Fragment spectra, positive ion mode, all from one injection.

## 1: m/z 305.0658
strong (>30%): 139.0392 [C7H7O3+]
medium (5-30%): 305.0660 [C15H13O7+ (precursor)] 179.0343 [C9H7O4+] 151.0395 [C8H7O3+] 133.0283 [C8H5O2+]
weak (<5%): 65.0389 [C5H5+]
Identity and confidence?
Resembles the [M+H]+ spectrum of teadenol A (C=C1C=C(C(=O)O)OC2Cc3c(O)cc(O)cc3OC12, m/z 277.0707); the precursor differs by +CO. 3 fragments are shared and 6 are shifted. Likely C15H12O7, observed as [M+H]+. The scaffold is a hypothesis. Retention time: 5.3 min.

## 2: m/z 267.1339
strong (>30%): 114.0915 [C6H12NO+]
medium (5-30%): 72.0446 [C3H6NO+] 249.1233 [C13H17N2O3+ loss of H2O] 267.1345 [C13H19N2O4+ (precursor)] 204.0659 [C11H10NO3+ loss of C2H9NO]
Annotation?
Ion C13H19N2O4+, likely [M+H]+ of C13H18N2O4; structure open. Confidence 1.00. Retention time: 5.7 min.

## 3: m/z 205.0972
strong (>30%): 188.0709 [C11H10NO2+ loss of NH3] 146.0601 [C9H8NO+ loss of C2H5NO] 118.0651 [C8H8N+ loss of C3H5NO2]
medium (5-30%): 132.0806 [C9H10N+ loss of C2H3NO2] 144.0812 [C10H10N+ loss of CH3NO2] 159.0918 [C10H11N2+ loss of CH2O2]
weak (<5%): 143.0736
Identity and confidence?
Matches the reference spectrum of Tryptophan. Formula C11H12N2O2, ion [M+H]+, structure NC(Cc1c[nH]c2ccccc12)C(=O)O. The isomer O=C(O)CNCc1c[nH]c2ccccc12 fits about as well. Retention time: 5.7 min.

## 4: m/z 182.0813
strong (>30%): 182.0815 [C9H12NO3+ (precursor)] 153.0422 [C7H7NO3+•] 154.0500 [C7H8NO3+ loss of C2H4]
medium (5-30%): 110.0603 [C6H8NO+ loss of C3H4O2] 136.0396 [C7H6NO2+ loss of C2H6O]
weak (<5%): 92.0496 [C6H6N+ loss of C3H6O3] 108.0444 [C6H6NO+ loss of C3H6O2] 111.0442 [C6H7O2+ loss of C3H5NO] 93.0336 93.0698
What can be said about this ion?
Ion C9H12NO3+, likely [M+H]+ of C9H11NO3; structure open. Confidence 0.99. Retention time: 5.0 min.

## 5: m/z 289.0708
strong (>30%): 139.0392 [C7H7O3+]
medium (5-30%): 289.0722 [C15H13O6+ (precursor)] 243.0167 163.0386 [C9H7O3+] 68.9273 144.9314
Which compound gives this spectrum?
Ion formula C15H13O6+; adduct and structure open. Confidence 0.99. Retention time: 5.3 min.
Candidates, with the chance of each: Epigallocatechin, Oc1cc(O)c2c(c1)OC(c1cc(O)c(O)c(O)c1)C(O)C2 as [M+H-H2O]+ (11%); O=C1C=CC(C2Oc3cc(O)cc(O)c3CC2O)=CC1=O as [M+H]+ (3%); other (86%)

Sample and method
Source: Camellia sinensis
Acquired on: Thermo Q-Exactive Focus
Sample metadata: material: dark tea leaves; time: 1 years storage; treatment: Fuzhuan brick tea; factory: Shaanxi Xianyang Jing Wei Fu Tea Co. Ltd
Project: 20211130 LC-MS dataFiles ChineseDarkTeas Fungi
Tags: Chinese dark teas, fungi
